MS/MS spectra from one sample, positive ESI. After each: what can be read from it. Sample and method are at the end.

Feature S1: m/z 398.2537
++++ above 60% of base peak: 95.086 [C7H11+]	149.060 [C9H9O2+]	171.138 [C10H19O2+]. +++ 25-60%: 93.070 [C7H9+]	121.101 [C9H13+]	127.112 [C8H15O+]	139.112 [C9H15O+]. ++ 5-25%: 79.054 [C6H7+]	81.070 [C6H9+]	105.033 [C7H5O+]	111.117 [C8H15+]	211.097 [C11H15O4+]. + below 5%: 97.065 [C6H9O+]	153.127 [C10H17O+].
C21H36NO6+; most likely C21H32O6 as [M+NH4]+. No structure assigned. Class: Benzene and substituted derivatives. Estimated probability 0.98. Eluted at 6.0 min.

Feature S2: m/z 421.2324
++++ above 60% of base peak: 421.233 [precursor]. +++ 25-60%: 146.982 [C2H5NaO4P+]	321.144 [C12H27NaO6P+]. ++ 5-25%: 203.044 [C6H13NaO4P+]	221.055 [C6H15NaO5P+]. + below 5%: 90.871	137.060	138.064	141.089 [C6H14NaO2+]	228.805	353.230	361.272.
C18H39NaO7P+; most likely C18H39O7P as [M+Na]+. No structure assigned. Class: Organic phosphoric acids and derivatives. Estimated probability 1.00. Eluted at 6.0 min.
Possible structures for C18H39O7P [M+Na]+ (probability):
  Tri(butoxyethyl)phosphate, CCCCOCCOP(=O)(OCCOCCCC)OCCOCCCC, p=0.17
  something else, p=0.83

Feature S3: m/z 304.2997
++++ above 60% of base peak: 304.300 [precursor]. +++ 25-60%: 91.054 [C7H7+]. ++ 5-25%: 212.237 [C14H30N+ (C7H8 lost)]. + below 5%: 105.033	282.869.
Ion formula C21H38N+; adduct and structure open. Estimated probability 1.00. Eluted at 5.8 min.

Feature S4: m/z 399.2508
++++ above 60% of base peak: 199.073 [C6H16O5P+]. +++ 25-60%: 83.086 [C6H11+]	101.096 [C6H13O+ (piece *CCOCCCC)]	299.162 [C12H28O6P+ (piece *OP(=O)(OCCOCCCC)OCCOCCCC)]. ++ 5-25%: 98.984 [H4O4P+]	125.000 [C2H6O4P+]	143.010 [C2H8O5P+]	399.251 [precursor]. + below 5%: 225.089 [C8H18O5P+]	243.100 [C8H20O6P+]	296.295.
[M+H]+ of Tri(butoxyethyl)phosphate (C18H39O7P); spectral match. CCCCOCCOP(=O)(OCCOCCCC)OCCOCCCC. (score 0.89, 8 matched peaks). Eluted at 6.0 min.

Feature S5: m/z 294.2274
++++ above 60% of base peak: 87.044 [C4H7O2+]	115.112 [C7H15O+]	173.154 [C10H21O2+]. +++ 25-60%: 117.091 [C6H13O2+]. ++ 5-25%: 97.101 [C7H13+]	249.207 [C13H29O4+ (CH3NO lost)]	277.200 [C14H29O5+ (NH3 lost)]. + below 5%: 84.081	101.096	184.889	206.205.
C14H32NO5+; most likely C14H28O5 as [M+NH4]+. No structure assigned. Estimated probability 0.98. Eluted at 5.7 min.
Possible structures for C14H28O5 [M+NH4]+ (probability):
  2-[2-(2-butoxypropoxy)propoxy]propyl formate, CCCCOC(C)COC(C)COC(C)COC=O, p=0.09
  CCCCOCC(C)OCC(C)OCC(C)OC=O (in silico), p=0.07
  CCCCOCCCOCCCOCCCOC=O (in silico), p=0.03
  2-[2-(2-butan-2-yloxypropoxy)propoxy]propyl formate, CCC(C)OC(C)COC(C)COC(C)COC=O, p=0.03
  something else, p=0.78

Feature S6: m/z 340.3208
++++ above 60% of base peak: 81.070 [C6H9+]	83.086 [C6H11+]	95.086 [C7H11+]	97.101 [C7H13+]. +++ 25-60%: 109.101 [C8H13+]	111.117 [C8H15+]	123.117 [C9H15+]	141.128 [C9H17O+]	305.284 [C21H37O+ (H2O + NH3 lost)]	340.321 [precursor]. ++ 5-25%: 121.101 [C9H13+]	125.132 [C9H17+]	149.133 [C11H17+]	322.249.
Ion formula C21H42NO2+; adduct and structure open. Estimated probability 0.99. Eluted at 6.4 min.

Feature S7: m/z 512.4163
++++ above 60% of base peak: 89.060 [C4H9O2+]	133.086 [C6H13O3+]. +++ 25-60%: 327.201 [C14H31O8+]. ++ 5-25%: 177.112 [C8H17O4+]. + below 5%: 85.101	221.139	239.149	256.262	283.175 [C12H27O7+].
C26H58NO8+; most likely C26H54O8 as [M+NH4]+. No structure assigned. Estimated probability 0.96. Eluted at 6.1 min.
Possible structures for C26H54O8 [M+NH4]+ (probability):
  Dodecylheptaglycol, CCCCCCCCCCCCOCCOCCOCCOCCOCCOCCOCCO, p=0.30
  CCCCCCCCCCC(C)OCCOCCOCCOCCOCCOCCOCCO (in silico), p=0.05
  something else, p=0.65

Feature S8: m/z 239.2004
++++ above 60% of base peak: 99.044 [C5H7O2+]	239.200 [precursor]. +++ 25-60%: 139.112 [C9H15O+]. ++ 5-25%: 81.070 [C6H9+]	83.086 [C6H11+]	85.028 [C4H5O2+]	89.060	97.065 [C6H9O+]	101.096 [C6H13O+]	127.075 [C7H11O2+]	133.086	155.107 [C9H15O2+ (C6H12 lost)]	167.143 [C11H19O+ (C4H8O lost)]	221.190 [C15H25O+ (H2O lost)].
Ion formula C15H27O2+; adduct and structure open. Estimated probability 1.00. Eluted at 6.1 min.

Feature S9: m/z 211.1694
++++ above 60% of base peak: 99.044 [C5H7O2+]	211.170 [precursor]. ++ 5-25%: 81.070 [C6H9+]	85.029 [C4H5O2+]	93.070 [C7H9+]	95.086 [C7H11+]	105.034	109.101 [C8H13+]	111.080 [C7H11O+]	113.060 [C6H9O2+ (C7H14 lost)]	127.075 [C7H11O2+ (C6H12 lost)]	135.117 [C10H15+ (C3H8O2 lost)]	149.060	193.159 [C13H21O+ (H2O lost)].
Ion formula C13H23O2+; adduct and structure open. Estimated probability 1.00. Eluted at 5.9 min.

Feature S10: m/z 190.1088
++++ above 60% of base peak: 149.082 [C7H9N4+ (C2H3N lost)]. +++ 25-60%: 190.109 [precursor]. ++ 5-25%: 80.050 [C5H6N+]	81.045 [C4H5N2+]	107.060 [C6H7N2+ (C3H5N3 lost)]	108.056 [C5H6N3+ (C4H6N2 lost)]	122.071 [C6H8N3+ (C3H4N2 lost)]	124.087 [C6H10N3+ (C3H2N2 lost)]	147.066 [C7H7N4+ (C2H5N lost)]	148.074 [C7H8N4+•]	148.087 [C8H10N3+ (CH2N2 lost)]	150.090 [C7H10N4+•]	163.098 [C8H11N4+ (HCN lost)]	173.082 [C9H9N4+ (NH3 lost)].
Ion formula C9H12N5+; adduct and structure open. Estimated probability 0.99. Eluted at 6.4 min.

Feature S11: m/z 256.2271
++++ above 60% of base peak: 81.070 [C6H9+]	95.085 [C7H11+]	97.101 [C7H13+]	203.180 [C15H23+ (2 H2O + NH3 lost)]. +++ 25-60%: 83.086 [C6H11+]	109.101 [C8H13+]	111.117 [C8H15+]	121.101 [C9H13+]	123.117 [C9H15+]	147.117	221.190 [C15H25O+ (H2O + NH3 lost)]	256.228 [precursor]. ++ 5-25%: 133.101 [C10H13+]	139.112 [C9H15O+].
Ion formula C15H30NO2+; adduct and structure open. Estimated probability 0.99. Eluted at 5.9 min.

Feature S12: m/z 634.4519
++++ above 60% of base peak: 89.060 [C4H9O2+]	133.086 [C6H13O3+]. +++ 25-60%: 291.232 [C19H31O2+]. ++ 5-25%: 85.101 [C6H13+]	87.044 [C4H7O2+]	90.109	121.065 [C8H9O+]	147.081 [C10H11O+]	148.926	149.097 [C10H13O+]	165.091 [C10H13O2+]	177.112 [C8H17O4+]	247.205 [C17H27O+]	335.258 [C21H35O3+].
Formula C33H60O10, ion [M+NH4]+. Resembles Nonoxynol-9 (CCCCCCCCCc1ccc(OCCOCCOCCOCCOCCOCCOCCOCCOCCO)cc1) but not peak for peak; possibly an isomer. Eluted at 6.1 min.

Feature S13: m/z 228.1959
++++ above 60% of base peak: 95.086 [C7H11+]	109.101 [C8H13+]	175.148 [C13H19+ (2 H2O + NH3 lost)]. +++ 25-60%: 81.070 [C6H9+]	83.086 [C6H11+]. ++ 5-25%: 93.070 [C7H9+]	97.101 [C7H13+]	111.080 [C7H11O+]	119.085 [C9H11+]	133.101 [C10H13+ (C3H13NO2 lost)]	147.117 [C11H15+ (C2H11NO2 lost)]	151.148 [C11H19+ (C2H7NO2 lost)]	193.158 [C13H21O+ (H2O + NH3 lost)]	228.196 [precursor].
Ion formula C13H26NO2+; adduct and structure open. Class: Fatty Acyls. Estimated probability 1.00. Eluted at 6.3 min.

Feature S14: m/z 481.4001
++++ above 60% of base peak: 210.185 [C13H24NO+]. +++ 25-60%: 238.217 [C15H28NO+]. ++ 5-25%: 209.201 [C13H25N2+]	227.212 [C13H27N2O+]	254.212 [C15H28NO2+]	255.243 [C15H31N2O+]	445.381 [C28H49N2O2+ (2 H2O lost)]	446.364 [C28H48NO3+ (H2O + NH3 lost)]	463.391 [C28H51N2O3+ (H2O lost)]	481.399 [precursor]. + below 5%: 81.070	95.085	109.101	464.375.
Ion formula C28H53N2O4+; adduct and structure open. Estimated probability 0.99. Eluted at 5.9 min.

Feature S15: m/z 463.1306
++++ above 60% of base peak: 223.063	299.062 [C16H9F2N2O2+]. +++ 25-60%: 225.043. ++ 5-25%: 91.057 [C4H11S+]	167.056	227.022	281.051 [C16H7F2N2O+]	283.030	285.010	297.080	355.069 [C19H10F3N2O2+]. + below 5%: 139.895	257.882	385.176.
Ion formula C23H22F3N2O3S+; adduct and structure open. Estimated probability 0.99. Eluted at 6.2 min.

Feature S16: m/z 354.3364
++++ above 60% of base peak: 103.075 [C5H11O2+]. +++ 25-60%: 81.070 [C6H9+]	83.086 [C6H11+]	95.085 [C7H11+]	97.101 [C7H13+]	161.112	231.878	234.085	314.692	354.335 [precursor]. ++ 5-25%: 123.081 [C8H11O+]	232.136.
Ion formula C22H44NO2+; adduct and structure open. Estimated probability 0.96. Eluted at 6.0 min.

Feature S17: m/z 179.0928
++++ above 60% of base peak: 137.082 [C6H9N4+ (C2H2O lost)]. +++ 25-60%: 179.093 [precursor]. ++ 5-25%: 95.060 [C5H7N2+ (C3H4N2O lost)]	120.056 [C6H6N3+ (C2H5NO lost)]	138.066 [C6H8N3O+ (C2H3N lost)]	138.102. + below 5%: 81.045	96.056 [C4H6N3+ (C4H5NO lost)]	97.040 [C4H5N2O+ (C4H6N2 lost)]	97.076	110.071 [C5H8N3+ (C3H3NO lost)]	136.087	161.082	162.103.
Ion formula C8H11N4O+; adduct and structure open. Estimated probability 0.96. Eluted at 6.5 min.

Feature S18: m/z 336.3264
++++ above 60% of base peak: 81.070 [C6H9+]	83.086 [C6H11+]	95.085 [C7H11+]	109.101 [C8H13+]	319.299 [C22H39O+ (NH3 lost)]. +++ 25-60%: 93.070 [C7H9+]	97.065 [C6H9O+]	97.101 [C7H13+]	121.101 [C9H13+]	123.117 [C9H15+]	133.101 [C10H13+]	151.097	301.289 [C22H37+ (H2O + NH3 lost)]	336.326 [precursor].
C22H42NO+; most likely C22H41NO as [M+H]+. No structure assigned. Estimated probability 0.94. Eluted at 6.3 min.

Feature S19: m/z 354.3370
++++ above 60% of base peak: 81.070 [C6H9+]	83.086 [C6H11+]	97.101 [C7H13+]. +++ 25-60%: 95.086 [C7H11+]	109.101 [C8H13+]	111.117 [C8H15+]	123.117 [C9H15+]	319.300 [C22H39O+ (H2O + NH3 lost)]	354.337 [precursor]. ++ 5-25%: 85.101 [C6H13+]	121.101 [C9H13+]	125.132 [C9H17+]	135.117 [C10H15+]	337.310 [C22H41O2+ (NH3 lost)].
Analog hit: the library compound | NCCCCCCCCCCCCCCCC(=O)C1CCCCC1 | [M+H]+ | delta +15.9949 | +O. Formula C22H43NO2, [M+H]+. Treat the relationship as a lead only. Eluted at 6.5 min.

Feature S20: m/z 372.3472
++++ above 60% of base peak: 83.086 [C6H11+]	95.086 [C7H11+]	97.101 [C7H13+]	319.299 [C22H39O+ (2 H2O + NH3 lost)]. +++ 25-60%: 81.070 [C6H9+]	109.101 [C8H13+]	111.117 [C8H15+]	123.117 [C9H15+]	301.289 [C22H37+ (H9NO3 lost)]	336.327 [C22H42NO+ (2 H2O lost)]	354.337 [C22H44NO2+ (H2O lost)]. ++ 5-25%: 121.101 [C9H13+]	125.133 [C9H17+]	135.117 [C10H15+].
Ion formula C22H46NO3+; adduct and structure open. Estimated probability 1.00. Eluted at 6.0 min.

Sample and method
Source given for the study: environmental samples
Mass spectrometer: Q Exactive
Method: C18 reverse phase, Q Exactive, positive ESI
Extract: solid phase extraction (PPL), methanol
Material: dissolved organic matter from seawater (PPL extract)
Data set: Lab ETNP 2017 and 2018
